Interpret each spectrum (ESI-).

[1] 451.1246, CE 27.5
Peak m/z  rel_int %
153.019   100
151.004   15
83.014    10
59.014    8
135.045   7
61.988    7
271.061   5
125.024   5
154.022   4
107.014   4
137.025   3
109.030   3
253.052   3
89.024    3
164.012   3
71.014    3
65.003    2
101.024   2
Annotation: Likely formula C21H24O11 ([M-H]-, ion C21H23O11-).

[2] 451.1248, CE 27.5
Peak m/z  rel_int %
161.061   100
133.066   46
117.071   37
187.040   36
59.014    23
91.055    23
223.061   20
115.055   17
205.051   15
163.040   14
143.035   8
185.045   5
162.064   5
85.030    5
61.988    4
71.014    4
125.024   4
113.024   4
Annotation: Likely formula C21H24O11 ([M-H]-, ion C21H23O11-).

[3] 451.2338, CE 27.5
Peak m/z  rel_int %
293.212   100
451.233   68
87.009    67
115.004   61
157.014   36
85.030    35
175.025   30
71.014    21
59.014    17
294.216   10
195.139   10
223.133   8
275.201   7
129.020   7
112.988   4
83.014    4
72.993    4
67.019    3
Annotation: Composition C24H35O8-; not identified further. Likely class: Fatty Acyls.

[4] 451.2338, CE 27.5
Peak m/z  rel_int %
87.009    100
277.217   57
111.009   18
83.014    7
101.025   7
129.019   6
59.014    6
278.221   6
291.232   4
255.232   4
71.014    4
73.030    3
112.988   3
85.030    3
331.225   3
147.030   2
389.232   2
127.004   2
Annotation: Likely formula C24H36O8 ([M-H]-, ion C24H35O8-).

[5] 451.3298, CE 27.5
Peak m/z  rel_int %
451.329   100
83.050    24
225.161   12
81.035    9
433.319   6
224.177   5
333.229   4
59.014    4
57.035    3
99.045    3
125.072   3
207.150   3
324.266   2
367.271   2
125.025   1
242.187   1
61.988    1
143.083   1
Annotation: Composition C24H43N4O4-; not identified further. Likely class: Lactams.

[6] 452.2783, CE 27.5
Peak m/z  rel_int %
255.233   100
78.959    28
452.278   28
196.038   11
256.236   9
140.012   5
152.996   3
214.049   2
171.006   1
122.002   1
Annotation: Lipid: LPE 16:0 (C21H44NO7P, [M-H]-).

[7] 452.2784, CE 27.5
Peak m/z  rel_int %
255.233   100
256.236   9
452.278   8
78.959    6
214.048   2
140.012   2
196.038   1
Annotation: LPE 16:0, C21H44NO7P, [M-H]-; lysophosphatidylethanolamine by its class-specific fragments.

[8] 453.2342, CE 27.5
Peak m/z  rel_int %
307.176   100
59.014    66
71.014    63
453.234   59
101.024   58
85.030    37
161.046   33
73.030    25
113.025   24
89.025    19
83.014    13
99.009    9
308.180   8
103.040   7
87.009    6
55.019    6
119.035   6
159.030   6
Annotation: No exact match. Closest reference: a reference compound, CC(C)CCC(O)CCOC1OC(CO)C(O)C(O)C1OC1OC(CO)C(O)C(O)C1O ([M-H]- 469.2291), shifted by -15.9949 (-O). So [M-H]- of C20H38O11. Reads as one oxygen fewer (a deoxy form). The link is tentative. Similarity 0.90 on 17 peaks.

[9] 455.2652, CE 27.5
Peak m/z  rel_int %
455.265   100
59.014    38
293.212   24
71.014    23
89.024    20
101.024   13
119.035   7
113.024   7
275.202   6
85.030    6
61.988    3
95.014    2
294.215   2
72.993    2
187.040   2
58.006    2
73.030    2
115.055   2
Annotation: Likely formula C24H40O8 ([M-H]-, ion C24H39O8-).

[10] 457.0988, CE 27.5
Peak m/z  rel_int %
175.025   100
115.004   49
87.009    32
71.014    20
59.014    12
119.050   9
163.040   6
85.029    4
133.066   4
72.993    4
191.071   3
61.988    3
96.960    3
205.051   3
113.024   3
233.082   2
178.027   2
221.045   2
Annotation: Tentative composition C19H21O13-.

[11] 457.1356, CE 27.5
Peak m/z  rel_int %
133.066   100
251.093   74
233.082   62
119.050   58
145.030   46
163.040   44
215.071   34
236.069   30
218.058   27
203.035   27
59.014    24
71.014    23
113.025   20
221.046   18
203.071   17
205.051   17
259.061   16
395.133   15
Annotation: Composition C20H25O12-; not identified further.

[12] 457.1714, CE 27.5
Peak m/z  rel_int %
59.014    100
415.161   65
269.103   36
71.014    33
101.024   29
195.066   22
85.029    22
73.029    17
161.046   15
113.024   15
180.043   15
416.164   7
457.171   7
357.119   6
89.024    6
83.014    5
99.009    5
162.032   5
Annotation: Likely formula C21H30O11 ([M-H]-, ion C21H29O11-). Likely class: Organooxygen compounds.

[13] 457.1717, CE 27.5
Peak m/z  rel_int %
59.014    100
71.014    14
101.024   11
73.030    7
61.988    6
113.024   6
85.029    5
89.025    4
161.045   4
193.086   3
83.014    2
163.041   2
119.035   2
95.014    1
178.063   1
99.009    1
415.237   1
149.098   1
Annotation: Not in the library, but it fragments like 2-(4-Methoxyphenyl)ethyl 6-O-alpha-L-arabinopyranosyl-beta-D-glucopyranoside (COc1ccc(CCOC2OC(COC3OCC(O)C(O)C3O)C(O)C(O)C2O)cc1) offset by +12.0000 = +C. Formula C21H30O11, [M-H]-. Treat the relationship as a lead only. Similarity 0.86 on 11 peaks.

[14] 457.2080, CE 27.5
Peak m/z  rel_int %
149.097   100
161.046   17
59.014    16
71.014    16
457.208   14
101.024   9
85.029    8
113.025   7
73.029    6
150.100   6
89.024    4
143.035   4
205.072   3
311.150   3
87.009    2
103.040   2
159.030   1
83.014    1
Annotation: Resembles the [M-H]- spectrum of Glucopyranoside, 4-ethenylphenyl 6-O-(6-deoxy-alpha-L-mannopyranosyl)- (C=Cc1ccc(OC2OC(COC3OC(C)C(O)C(O)C3O)C(O)C(O)C2O)cc1, m/z 427.1610); the precursor differs by +C2H6. Likely C22H34O10, observed as [M-H]-. The scaffold is a hypothesis. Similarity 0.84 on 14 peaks.

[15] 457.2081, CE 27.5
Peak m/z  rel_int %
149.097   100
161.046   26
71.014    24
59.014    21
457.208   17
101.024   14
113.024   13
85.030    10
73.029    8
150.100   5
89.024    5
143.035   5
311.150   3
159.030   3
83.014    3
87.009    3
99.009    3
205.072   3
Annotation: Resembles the [M-H]- spectrum of Glucopyranoside, 4-ethenylphenyl 6-O-(6-deoxy-alpha-L-mannopyranosyl)- (C=Cc1ccc(OC2OC(COC3OC(C)C(O)C(O)C3O)C(O)C(O)C2O)cc1, m/z 427.1610); the precursor differs by +C2H6. That gives C22H34O10 ([M-H]-). The scaffold is a hypothesis. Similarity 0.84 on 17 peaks.

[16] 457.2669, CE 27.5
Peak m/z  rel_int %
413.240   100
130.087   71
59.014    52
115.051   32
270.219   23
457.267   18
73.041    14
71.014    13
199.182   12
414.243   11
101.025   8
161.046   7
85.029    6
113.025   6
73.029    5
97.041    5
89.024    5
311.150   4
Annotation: Likely formula C21H38N4O7 ([M-H]-, ion C21H37N4O7-). Likely class: Carboxylic acids and derivatives.

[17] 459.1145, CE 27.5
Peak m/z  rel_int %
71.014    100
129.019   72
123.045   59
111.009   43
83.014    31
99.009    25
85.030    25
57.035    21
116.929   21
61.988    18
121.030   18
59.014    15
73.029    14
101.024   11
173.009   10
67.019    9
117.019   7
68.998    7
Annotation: Composition C19H23O13-; not identified further.

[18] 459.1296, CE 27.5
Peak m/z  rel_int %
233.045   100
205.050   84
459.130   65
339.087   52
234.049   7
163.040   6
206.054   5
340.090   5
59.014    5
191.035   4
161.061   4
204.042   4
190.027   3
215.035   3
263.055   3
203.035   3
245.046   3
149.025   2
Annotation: Likely formula C23H24O10 ([M-H]-, ion C23H23O10-).

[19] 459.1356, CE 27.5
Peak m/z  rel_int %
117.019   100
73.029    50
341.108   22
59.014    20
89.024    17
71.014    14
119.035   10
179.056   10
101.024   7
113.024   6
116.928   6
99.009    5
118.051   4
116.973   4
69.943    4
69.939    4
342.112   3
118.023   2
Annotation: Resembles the [M+CH3COO]- spectrum of Trehalose (OCC1OC(OC2OC(CO)C(O)C(O)C2O)C(O)C(O)C1O, m/z 401.1301); the precursor differs by +C2H2O2. Likely C14H24O13, observed as [M+CH3COO]-. The scaffold is a hypothesis. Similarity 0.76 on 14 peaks.

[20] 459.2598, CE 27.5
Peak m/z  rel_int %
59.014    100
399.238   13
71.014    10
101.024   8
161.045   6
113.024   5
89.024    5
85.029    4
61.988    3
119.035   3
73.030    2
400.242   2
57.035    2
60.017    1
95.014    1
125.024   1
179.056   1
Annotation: Composition C23H39O9-; not identified further.

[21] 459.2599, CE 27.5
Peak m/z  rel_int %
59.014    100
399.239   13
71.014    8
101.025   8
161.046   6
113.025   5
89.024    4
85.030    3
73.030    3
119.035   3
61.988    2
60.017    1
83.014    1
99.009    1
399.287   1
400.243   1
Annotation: Composition C23H39O9-; not identified further.

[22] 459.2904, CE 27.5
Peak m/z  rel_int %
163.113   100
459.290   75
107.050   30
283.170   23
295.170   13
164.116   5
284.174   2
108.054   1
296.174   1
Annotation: Likely formula C31H40O3 ([M-H]-, ion C31H39O3-). Likely class: Benzene and substituted derivatives.
Chance of each structure for C31H40O3 [M-H]-: Cc1cc(Cc2cc(C)cc(C(C)(C)C)c2O)c(O)c(Cc2cc(C)cc(C(C)(C)C)c2O)c1 48%; CCCCc1cc(C)cc(Cc2cc(C)cc(Cc3cc(C)cc(CCCC)c3O)c2O)c1O 5%; not listed 47%

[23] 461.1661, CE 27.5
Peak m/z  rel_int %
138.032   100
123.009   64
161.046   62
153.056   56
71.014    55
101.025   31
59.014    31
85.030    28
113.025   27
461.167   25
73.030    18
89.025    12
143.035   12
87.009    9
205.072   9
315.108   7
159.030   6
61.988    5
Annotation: Likely formula C20H30O12 ([M-H]-, ion C20H29O12-). Likely class: Organooxygen compounds.
Chance of each structure for C20H30O12 [M-H]-: COc1ccc(OC2OC(CO)C(O)C(O)C2OC2OC(C)C(O)C(O)C2O)cc1OC (in silico) 21%; COc1ccc(OC2OC(COC3OC(C)C(O)C(O)C3O)C(O)C(O)C2O)cc1OC 6%; not listed 73%

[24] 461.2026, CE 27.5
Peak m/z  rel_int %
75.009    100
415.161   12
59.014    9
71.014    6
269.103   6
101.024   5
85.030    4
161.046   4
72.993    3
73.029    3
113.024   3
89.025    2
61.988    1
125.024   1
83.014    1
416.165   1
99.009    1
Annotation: Composition C21H33O11-; not identified further.

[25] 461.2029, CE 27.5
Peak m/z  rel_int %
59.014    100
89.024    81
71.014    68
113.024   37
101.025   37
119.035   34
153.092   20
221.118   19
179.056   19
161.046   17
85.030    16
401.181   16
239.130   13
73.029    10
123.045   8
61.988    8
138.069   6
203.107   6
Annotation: Composition C21H33O11-; not identified further.

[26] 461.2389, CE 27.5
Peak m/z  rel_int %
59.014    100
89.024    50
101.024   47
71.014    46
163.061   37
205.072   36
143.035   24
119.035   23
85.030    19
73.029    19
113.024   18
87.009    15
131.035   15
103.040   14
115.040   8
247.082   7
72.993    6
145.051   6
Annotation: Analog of Geranyl 6-O-alpha-L-arabinofuranosyl-beta-D-glucopyranoside (CC(C)=CCCC(C)=CCOC1OC(COC2OC(CO)C(O)C2O)C(O)C(O)C1O); mass difference +14.0157, +CH2. That gives C22H38O10 ([M-H]-). Likely change: one more CH2 (methylated form or homolog). The scaffold is a hypothesis.

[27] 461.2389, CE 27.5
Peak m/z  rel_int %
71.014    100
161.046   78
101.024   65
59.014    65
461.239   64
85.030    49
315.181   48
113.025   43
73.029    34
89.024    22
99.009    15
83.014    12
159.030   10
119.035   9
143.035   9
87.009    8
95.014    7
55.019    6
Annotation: Likely formula C22H38O10 ([M-H]-, ion C22H37O10-).

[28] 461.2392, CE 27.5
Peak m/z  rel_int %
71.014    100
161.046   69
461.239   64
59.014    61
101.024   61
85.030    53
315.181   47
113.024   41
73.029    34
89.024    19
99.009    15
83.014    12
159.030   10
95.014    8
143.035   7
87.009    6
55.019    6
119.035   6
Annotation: Likely formula C22H38O10 ([M-H]-, ion C22H37O10-).

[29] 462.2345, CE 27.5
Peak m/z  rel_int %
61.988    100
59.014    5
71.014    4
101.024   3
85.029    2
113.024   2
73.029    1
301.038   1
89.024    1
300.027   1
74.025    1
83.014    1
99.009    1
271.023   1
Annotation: The ion is best explained as C21H36NO10-.

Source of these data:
Source given for the study: Arundina graminifolia
Mass spectrometer: Q Exactive
Study: Reference metabolome of Arundina graminifolia, several tissues, redundant spectra removed
